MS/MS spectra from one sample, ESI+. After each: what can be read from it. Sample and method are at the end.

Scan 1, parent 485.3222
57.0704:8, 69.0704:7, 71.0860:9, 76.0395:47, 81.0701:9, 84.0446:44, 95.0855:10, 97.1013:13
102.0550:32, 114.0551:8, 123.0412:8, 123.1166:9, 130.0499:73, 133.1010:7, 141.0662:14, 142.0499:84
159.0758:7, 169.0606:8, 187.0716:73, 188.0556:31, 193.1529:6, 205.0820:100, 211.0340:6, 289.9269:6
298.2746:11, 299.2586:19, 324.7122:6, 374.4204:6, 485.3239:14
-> Likely formula C25H44N2O7 ([M+H]+, ion C25H45N2O7+). Likely class: Carboxylic acids and derivatives. Estimated probability 0.96. Retention 5.8 min.
Peaks:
- m/z 485.3239 C25H45N2O7+ precursor
- m/z 299.2586 C18H35O3+
- m/z 298.2746 C18H36NO2+
- m/z 205.0820 C7H13N2O5+
- m/z 188.0556 C7H10NO5+
- m/z 187.0716 C7H11N2O4+
- m/z 169.0606 C7H9N2O3+
- m/z 159.0758 C6H11N2O3+
- m/z 142.0499 C6H8NO3+
- m/z 141.0662 C6H9N2O2+
- m/z 133.1010 C10H13+
- m/z 130.0499 C5H8NO3+
- m/z 123.1166 C9H15+
- m/z 114.0551 C5H8NO2+
- m/z 102.0550 C4H8NO2+
- m/z 97.1013 C7H13+
- m/z 95.0855 C7H11+
- m/z 84.0446 C4H6NO+
- m/z 81.0701 C6H9+
- m/z 76.0395 C2H6NO2+
- m/z 71.0860 C5H11+
- m/z 69.0704 C5H9+
- m/z 57.0704 C4H9+

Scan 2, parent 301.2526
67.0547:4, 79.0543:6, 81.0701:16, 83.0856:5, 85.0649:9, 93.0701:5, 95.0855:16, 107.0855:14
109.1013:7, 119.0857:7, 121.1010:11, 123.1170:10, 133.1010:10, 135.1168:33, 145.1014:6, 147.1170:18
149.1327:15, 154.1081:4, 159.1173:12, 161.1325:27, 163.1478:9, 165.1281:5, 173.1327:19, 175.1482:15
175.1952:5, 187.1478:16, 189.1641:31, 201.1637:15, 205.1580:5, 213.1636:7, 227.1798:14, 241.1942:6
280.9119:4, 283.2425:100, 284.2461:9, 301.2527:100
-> Composition C21H33O+; not identified further. Likely class: Steroids and steroid derivatives. Estimated probability 1.00. Retention 6.1 min.
Peaks:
- m/z 301.2527 C21H33O+ precursor
- m/z 283.2425 C21H31+
- m/z 227.1798 C17H23+
- m/z 213.1636 C16H21+
- m/z 205.1580 C14H21O+
- m/z 201.1637 C15H21+
- m/z 189.1641 C14H21+
- m/z 187.1478 C14H19+
- m/z 175.1482 C13H19+
- m/z 173.1327 C13H17+
- m/z 165.1281 C11H17O+
- m/z 163.1478 C12H19+
- m/z 161.1325 C12H17+
- m/z 159.1173 C12H15+
- m/z 149.1327 C11H17+
- m/z 147.1170 C11H15+
- m/z 145.1014 C11H13+
- m/z 135.1168 C10H15+
- m/z 133.1010 C10H13+
- m/z 123.1170 C9H15+
- m/z 121.1010 C9H13+
- m/z 119.0857 C9H11+
- m/z 109.1013 C8H13+
- m/z 107.0855 C8H11+
- m/z 95.0855 C7H11+
- m/z 93.0701 C7H9+
- m/z 85.0649 C5H9O+
- m/z 83.0856 C6H11+
- m/z 81.0701 C6H9+
- m/z 79.0543 C6H7+
- m/z 67.0547 C5H7+

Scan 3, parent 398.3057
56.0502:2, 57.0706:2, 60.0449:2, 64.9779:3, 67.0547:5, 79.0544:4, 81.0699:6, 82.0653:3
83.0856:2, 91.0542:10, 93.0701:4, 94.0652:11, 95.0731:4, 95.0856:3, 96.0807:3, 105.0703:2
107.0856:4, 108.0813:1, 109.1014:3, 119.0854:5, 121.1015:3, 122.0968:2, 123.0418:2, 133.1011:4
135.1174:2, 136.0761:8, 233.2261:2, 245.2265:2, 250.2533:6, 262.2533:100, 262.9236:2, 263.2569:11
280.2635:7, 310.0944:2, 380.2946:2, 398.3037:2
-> Composition C26H40NO2+; not identified further. Estimated probability 0.92. Retention 7.2 min.
Peaks:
- m/z 398.3037 C26H40NO2+ precursor
- m/z 280.2635 C18H34NO+
- m/z 262.2533 C18H32N+
- m/z 250.2533 C17H32N+
- m/z 136.0761 C8H10NO+
- m/z 119.0854 C9H11+
- m/z 94.0652 C6H8N+
- m/z 93.0701 C7H9+
- m/z 91.0542 C7H7+
- m/z 81.0699 C6H9+
- m/z 67.0547 C5H7+

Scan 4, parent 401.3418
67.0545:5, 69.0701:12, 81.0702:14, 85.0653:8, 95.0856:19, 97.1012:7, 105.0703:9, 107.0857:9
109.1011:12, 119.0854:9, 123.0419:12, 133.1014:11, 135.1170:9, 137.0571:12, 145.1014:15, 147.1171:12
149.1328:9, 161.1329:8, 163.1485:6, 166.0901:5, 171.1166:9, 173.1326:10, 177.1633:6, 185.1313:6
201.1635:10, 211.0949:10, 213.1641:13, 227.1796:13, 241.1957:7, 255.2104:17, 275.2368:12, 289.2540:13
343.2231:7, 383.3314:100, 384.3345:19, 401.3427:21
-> Composition C27H45O2+; not identified further. Estimated probability 1.00. Retention 6.5 min.
Peaks:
- m/z 401.3427 C27H45O2+ precursor
- m/z 383.3314 C27H43O+
- m/z 275.2368 C19H31O+
- m/z 255.2104 C19H27+
- m/z 241.1957 C18H25+
- m/z 227.1796 C17H23+
- m/z 213.1641 C16H21+
- m/z 201.1635 C15H21+
- m/z 177.1633 C13H21+
- m/z 173.1326 C13H17+
- m/z 171.1166 C13H15+
- m/z 163.1485 C12H19+
- m/z 161.1329 C12H17+
- m/z 149.1328 C11H17+
- m/z 147.1171 C11H15+
- m/z 145.1014 C11H13+
- m/z 135.1170 C10H15+
- m/z 133.1014 C10H13+
- m/z 119.0854 C9H11+
- m/z 109.1011 C8H13+
- m/z 107.0857 C8H11+
- m/z 105.0703 C8H9+
- m/z 97.1012 C7H13+
- m/z 95.0856 C7H11+
- m/z 85.0653 C5H9O+
- m/z 81.0702 C6H9+
- m/z 69.0701 C5H9+
- m/z 67.0545 C5H7+

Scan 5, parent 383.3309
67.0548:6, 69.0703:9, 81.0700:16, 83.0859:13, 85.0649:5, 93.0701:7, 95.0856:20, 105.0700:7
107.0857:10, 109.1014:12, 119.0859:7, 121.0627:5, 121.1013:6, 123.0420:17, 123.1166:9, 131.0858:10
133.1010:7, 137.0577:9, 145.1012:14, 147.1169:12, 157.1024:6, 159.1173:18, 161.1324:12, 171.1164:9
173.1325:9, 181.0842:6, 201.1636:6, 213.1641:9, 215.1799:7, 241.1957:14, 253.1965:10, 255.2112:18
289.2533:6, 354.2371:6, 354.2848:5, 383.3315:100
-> Composition C27H43O+; not identified further. Likely class: Steroids and steroid derivatives. Estimated probability 1.00. Retention 6.0 min.
Peaks:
- m/z 383.3315 C27H43O+ precursor
- m/z 289.2533 C20H33O+
- m/z 255.2112 C19H27+
- m/z 241.1957 C18H25+
- m/z 215.1799 C16H23+
- m/z 213.1641 C16H21+
- m/z 201.1636 C15H21+
- m/z 173.1325 C13H17+
- m/z 171.1164 C13H15+
- m/z 161.1324 C12H17+
- m/z 159.1173 C12H15+
- m/z 157.1024 C12H13+
- m/z 147.1169 C11H15+
- m/z 145.1012 C11H13+
- m/z 133.1010 C10H13+
- m/z 131.0858 C10H11+
- m/z 123.1166 C9H15+
- m/z 121.1013 C9H13+
- m/z 119.0859 C9H11+
- m/z 109.1014 C8H13+
- m/z 107.0857 C8H11+
- m/z 105.0700 C8H9+
- m/z 95.0856 C7H11+
- m/z 93.0701 C7H9+
- m/z 85.0649 C5H9O+
- m/z 83.0859 C6H11+
- m/z 81.0700 C6H9+
- m/z 69.0703 C5H9+
- m/z 67.0548 C5H7+

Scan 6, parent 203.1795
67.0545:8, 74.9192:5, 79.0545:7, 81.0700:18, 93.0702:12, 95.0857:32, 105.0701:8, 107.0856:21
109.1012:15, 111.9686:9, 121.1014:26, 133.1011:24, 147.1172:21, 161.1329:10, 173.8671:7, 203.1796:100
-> Composition C15H23+; not identified further. Estimated probability 1.00. Retention 5.7 min.
Peaks:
- m/z 203.1796 C15H23+ precursor
- m/z 161.1329 C12H17+
- m/z 147.1172 C11H15+
- m/z 133.1011 C10H13+
- m/z 121.1014 C9H13+
- m/z 109.1012 C8H13+
- m/z 107.0856 C8H11+
- m/z 105.0701 C8H9+
- m/z 95.0857 C7H11+
- m/z 93.0702 C7H9+
- m/z 81.0700 C6H9+
- m/z 79.0545 C6H7+
- m/z 67.0545 C5H7+

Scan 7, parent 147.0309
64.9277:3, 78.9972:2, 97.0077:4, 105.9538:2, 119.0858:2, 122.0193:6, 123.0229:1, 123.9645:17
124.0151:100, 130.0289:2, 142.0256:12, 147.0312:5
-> Not annotated. Retention 5.6 min.

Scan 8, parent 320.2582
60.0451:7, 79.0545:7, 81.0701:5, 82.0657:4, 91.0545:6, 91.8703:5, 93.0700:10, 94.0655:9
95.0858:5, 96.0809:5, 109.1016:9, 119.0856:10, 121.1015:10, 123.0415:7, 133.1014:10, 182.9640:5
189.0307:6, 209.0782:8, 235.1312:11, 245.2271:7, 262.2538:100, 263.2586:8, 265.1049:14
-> Composition C20H34NO2+; not identified further. Estimated probability 0.92. Retention 6.4 min.
Peaks:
- m/z 262.2538 C18H32N+
- m/z 245.2271 C18H29+
- m/z 133.1014 C10H13+
- m/z 121.1015 C9H13+
- m/z 119.0856 C9H11+
- m/z 109.1016 C8H13+
- m/z 96.0809 C6H10N+
- m/z 95.0858 C7H11+
- m/z 94.0655 C6H8N+
- m/z 93.0700 C7H9+
- m/z 91.0545 C7H7+
- m/z 82.0657 C5H8N+
- m/z 81.0701 C6H9+
- m/z 79.0545 C6H7+
- m/z 60.0451 C2H6NO+

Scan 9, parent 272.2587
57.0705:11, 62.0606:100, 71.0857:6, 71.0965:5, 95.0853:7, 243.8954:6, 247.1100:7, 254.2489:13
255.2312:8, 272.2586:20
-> Lipid: NAE 14:0 (C16H33NO2, [M+H]+). Branching and the place of the chain on the backbone are not determined. Retention 6.4 min.
Peaks:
- m/z 272.2586 C16H34NO2+ precursor
- m/z 255.2312 C16H31O2+
- m/z 254.2489 C16H32NO+
- m/z 95.0853 C7H11+
- m/z 71.0857 C5H11+
- m/z 62.0606 C2H8NO+
- m/z 57.0705 C4H9+

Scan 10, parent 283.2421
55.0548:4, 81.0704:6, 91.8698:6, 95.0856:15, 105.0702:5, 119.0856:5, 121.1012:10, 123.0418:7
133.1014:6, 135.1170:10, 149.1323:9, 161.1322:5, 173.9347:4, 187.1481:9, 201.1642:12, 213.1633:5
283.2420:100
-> Composition C21H31+; not identified further. Estimated probability 0.98. Retention 6.1 min.
Peaks:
- m/z 283.2420 C21H31+ precursor
- m/z 213.1633 C16H21+
- m/z 201.1642 C15H21+
- m/z 187.1481 C14H19+
- m/z 161.1322 C12H17+
- m/z 149.1323 C11H17+
- m/z 135.1170 C10H15+
- m/z 133.1014 C10H13+
- m/z 121.1012 C9H13+
- m/z 119.0856 C9H11+
- m/z 105.0702 C8H9+
- m/z 95.0856 C7H11+
- m/z 81.0704 C6H9+
- m/z 55.0548 C4H7+
Ranked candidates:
- C=CC1CCC2C3C(O)CC4CC(O)CCC4(C)C3CCC12C as [M+H-2H2O]+, p=0.19
- 3alpha-hydroxy-5alpha-pregnan-20-one, CC(=O)C1CCC2C3CCC4CC(O)CCC4(C)C3CCC12C as [M+H-2H2O]+, p=0.09
- Allylestrenol, C=CCC1(O)CCC2C3CCC4=CCCCC4C3CCC21C as [M+H-H2O]+, p=0.06
- not listed, p=0.66

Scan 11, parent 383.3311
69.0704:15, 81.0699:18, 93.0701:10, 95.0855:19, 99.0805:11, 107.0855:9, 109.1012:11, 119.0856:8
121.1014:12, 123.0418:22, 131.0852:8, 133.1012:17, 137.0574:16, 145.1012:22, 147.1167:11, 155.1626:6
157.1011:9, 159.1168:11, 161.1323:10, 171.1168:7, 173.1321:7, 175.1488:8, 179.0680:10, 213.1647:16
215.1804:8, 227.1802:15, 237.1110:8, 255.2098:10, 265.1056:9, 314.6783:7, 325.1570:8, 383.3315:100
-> Composition C27H43O+; not identified further. Likely class: Steroids and steroid derivatives. Estimated probability 0.99. Retention 6.5 min.
Peaks:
- m/z 383.3315 C27H43O+ precursor
- m/z 227.1802 C17H23+
- m/z 215.1804 C16H23+
- m/z 213.1647 C16H21+
- m/z 175.1488 C13H19+
- m/z 173.1321 C13H17+
- m/z 171.1168 C13H15+
- m/z 161.1323 C12H17+
- m/z 159.1168 C12H15+
- m/z 157.1011 C12H13+
- m/z 147.1167 C11H15+
- m/z 145.1012 C11H13+
- m/z 133.1012 C10H13+
- m/z 131.0852 C10H11+
- m/z 121.1014 C9H13+
- m/z 119.0856 C9H11+
- m/z 109.1012 C8H13+
- m/z 107.0855 C8H11+
- m/z 99.0805 C6H11O+
- m/z 95.0855 C7H11+
- m/z 93.0701 C7H9+
- m/z 81.0699 C6H9+
- m/z 69.0704 C5H9+
Ranked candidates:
- C=C(C)CCCC(C)C1CCC2C3=CC=C4CC(O)CCC4(C)C3CCC21C as [M+H]+, p=0.05
- cholest-5-ene-3beta,7alpha,26-triol, CC(CO)CCCC(C)C1CCC2C3C(O)C=C4CC(O)CCC4(C)C3CCC12C as [M+H-2H2O]+, p=0.05
- not listed, p=0.90

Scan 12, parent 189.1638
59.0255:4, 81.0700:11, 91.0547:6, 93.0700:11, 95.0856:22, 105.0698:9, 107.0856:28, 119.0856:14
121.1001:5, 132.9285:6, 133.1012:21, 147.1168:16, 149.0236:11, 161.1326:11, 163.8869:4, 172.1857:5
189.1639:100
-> Composition C14H21+; not identified further. Estimated probability 1.00. Retention 5.7 min.
Peaks:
- m/z 189.1639 C14H21+ precursor
- m/z 161.1326 C12H17+
- m/z 147.1168 C11H15+
- m/z 133.1012 C10H13+
- m/z 119.0856 C9H11+
- m/z 107.0856 C8H11+
- m/z 105.0698 C8H9+
- m/z 95.0856 C7H11+
- m/z 93.0700 C7H9+
- m/z 91.0547 C7H7+
- m/z 81.0700 C6H9+

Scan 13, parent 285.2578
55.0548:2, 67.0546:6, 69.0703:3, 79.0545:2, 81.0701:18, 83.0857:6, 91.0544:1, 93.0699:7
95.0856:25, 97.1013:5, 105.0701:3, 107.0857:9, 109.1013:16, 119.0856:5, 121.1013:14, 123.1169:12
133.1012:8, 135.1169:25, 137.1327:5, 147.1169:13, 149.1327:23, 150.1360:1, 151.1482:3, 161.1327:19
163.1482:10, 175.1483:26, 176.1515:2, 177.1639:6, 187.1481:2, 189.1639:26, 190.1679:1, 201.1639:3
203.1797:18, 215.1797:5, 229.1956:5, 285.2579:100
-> Composition C21H33+; not identified further. Likely class: Steroids and steroid derivatives. Estimated probability 1.00. Retention 5.7 min.
Peaks:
- m/z 285.2579 C21H33+ precursor
- m/z 229.1956 C17H25+
- m/z 215.1797 C16H23+
- m/z 203.1797 C15H23+
- m/z 201.1639 C15H21+
- m/z 189.1639 C14H21+
- m/z 187.1481 C14H19+
- m/z 177.1639 C13H21+
- m/z 175.1483 C13H19+
- m/z 163.1482 C12H19+
- m/z 161.1327 C12H17+
- m/z 151.1482 C11H19+
- m/z 149.1327 C11H17+
- m/z 147.1169 C11H15+
- m/z 137.1327 C10H17+
- m/z 135.1169 C10H15+
- m/z 133.1012 C10H13+
- m/z 123.1169 C9H15+
- m/z 121.1013 C9H13+
- m/z 119.0856 C9H11+
- m/z 109.1013 C8H13+
- m/z 107.0857 C8H11+
- m/z 105.0701 C8H9+
- m/z 97.1013 C7H13+
- m/z 95.0856 C7H11+
- m/z 93.0699 C7H9+
- m/z 91.0544 C7H7+
- m/z 83.0857 C6H11+
- m/z 81.0701 C6H9+
- m/z 79.0545 C6H7+
- m/z 69.0703 C5H9+
- m/z 67.0546 C5H7+
- m/z 55.0548 C4H7+
Ranked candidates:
- pregnanediol, CC(O)C1CCC2C3CCC4CC(O)CCC4(C)C3CCC12C as [M+H-2H2O]+, p=0.41
- 5alpha-pregnene-3beta-ol, C=CC1CCC2C3CCC4CC(O)CCC4(C)C3CCC12C as [M+H-H2O]+, p=0.04
- not listed, p=0.55

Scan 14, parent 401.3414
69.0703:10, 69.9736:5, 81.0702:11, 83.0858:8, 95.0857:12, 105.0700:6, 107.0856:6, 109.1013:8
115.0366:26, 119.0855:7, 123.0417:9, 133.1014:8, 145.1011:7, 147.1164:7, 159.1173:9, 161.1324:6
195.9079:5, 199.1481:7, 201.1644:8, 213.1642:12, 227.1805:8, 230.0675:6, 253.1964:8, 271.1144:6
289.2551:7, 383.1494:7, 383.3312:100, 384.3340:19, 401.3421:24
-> Composition C27H45O2+; not identified further. Likely class: Steroids and steroid derivatives. Estimated probability 0.99. Retention 6.0 min.
Peaks:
- m/z 401.3421 C27H45O2+ precursor
- m/z 383.3312 C27H43O+
- m/z 227.1805 C17H23+
- m/z 213.1642 C16H21+
- m/z 201.1644 C15H21+
- m/z 199.1481 C15H19+
- m/z 161.1324 C12H17+
- m/z 159.1173 C12H15+
- m/z 147.1164 C11H15+
- m/z 145.1011 C11H13+
- m/z 133.1014 C10H13+
- m/z 119.0855 C9H11+
- m/z 109.1013 C8H13+
- m/z 107.0856 C8H11+
- m/z 105.0700 C8H9+
- m/z 95.0857 C7H11+
- m/z 83.0858 C6H11+
- m/z 81.0702 C6H9+
- m/z 69.0703 C5H9+

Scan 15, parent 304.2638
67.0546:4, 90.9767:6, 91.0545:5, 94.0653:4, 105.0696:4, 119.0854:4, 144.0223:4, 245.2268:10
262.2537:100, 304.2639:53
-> Composition C20H34NO+; not identified further. Estimated probability 0.99. Retention 6.4 min.
Peaks:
- m/z 304.2639 C20H34NO+ precursor
- m/z 262.2537 C18H32N+
- m/z 245.2268 C18H29+
- m/z 119.0854 C9H11+
- m/z 105.0696 C8H9+
- m/z 94.0653 C6H8N+
- m/z 91.0545 C7H7+
- m/z 67.0546 C5H7+

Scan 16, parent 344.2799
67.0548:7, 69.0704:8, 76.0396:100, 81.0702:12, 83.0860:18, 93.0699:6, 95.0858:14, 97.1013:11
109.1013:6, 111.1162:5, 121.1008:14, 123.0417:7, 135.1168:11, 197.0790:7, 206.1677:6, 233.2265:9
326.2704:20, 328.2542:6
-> Composition C19H38NO4+; not identified further. Likely class: Carboxylic acids and derivatives. Estimated probability 1.00. Retention 6.7 min.
Peaks:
- m/z 233.2265 C17H29+
- m/z 135.1168 C10H15+
- m/z 121.1008 C9H13+
- m/z 111.1162 C8H15+
- m/z 109.1013 C8H13+
- m/z 97.1013 C7H13+
- m/z 95.0858 C7H11+
- m/z 93.0699 C7H9+
- m/z 83.0860 C6H11+
- m/z 81.0702 C6H9+
- m/z 76.0396 C2H6NO2+
- m/z 69.0704 C5H9+
- m/z 67.0548 C5H7+

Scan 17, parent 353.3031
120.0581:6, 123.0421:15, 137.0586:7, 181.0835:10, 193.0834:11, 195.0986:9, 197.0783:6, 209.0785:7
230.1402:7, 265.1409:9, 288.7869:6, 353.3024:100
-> Unassigned. Retention 5.6 min.

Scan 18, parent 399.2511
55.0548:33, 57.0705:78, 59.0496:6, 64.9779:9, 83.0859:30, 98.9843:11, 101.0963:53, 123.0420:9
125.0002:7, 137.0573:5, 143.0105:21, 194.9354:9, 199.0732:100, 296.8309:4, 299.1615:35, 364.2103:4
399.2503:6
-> C18H39O7P, seen as [M+H]+; assigned to Tri(butoxyethyl)phosphate, CCCCOCCOP(=O)(OCCOCCCC)OCCOCCCC. Likely class: Organic phosphoric acids and derivatives. Estimated probability 0.97. Retention 6.5 min.
Peaks:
- m/z 399.2503 C18H40O7P+ precursor
- m/z 299.1615 C12H28O6P+ (piece *OP(=O)(OCCOCCCC)OCCOCCCC)
- m/z 199.0732 C6H16O5P+
- m/z 143.0105 C2H8O5P+
- m/z 125.0002 C2H6O4P+
- m/z 101.0963 C6H13O+ (piece *CCOCCCC)
- m/z 98.9843 H4O4P+
- m/z 83.0859 C6H11+
- m/z 59.0496 C3H7O+
- m/z 57.0705 C4H9+ (piece *CCCC)
- m/z 55.0548 C4H7+
Ranked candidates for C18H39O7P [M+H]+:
- Tri(butoxyethyl)phosphate, CCCCOCCOP(=O)(OCCOCCCC)OCCOCCCC, p=0.97
- not listed, p=0.03

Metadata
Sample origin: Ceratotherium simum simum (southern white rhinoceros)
MS platform: Q Exactive
Preparation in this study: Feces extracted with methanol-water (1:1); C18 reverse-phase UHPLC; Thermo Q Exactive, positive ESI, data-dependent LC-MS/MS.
Setting: zoo
Material: feces
Extract: methanol-water (1:1)
Health: healthy
Latitude and longitude as deposited: 32.88 N, 117.23 W
Method: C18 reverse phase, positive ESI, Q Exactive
Sex: female
Dataset: SD Zoo - Rhino fecal samples 2019
Tags: Rhino, fecal
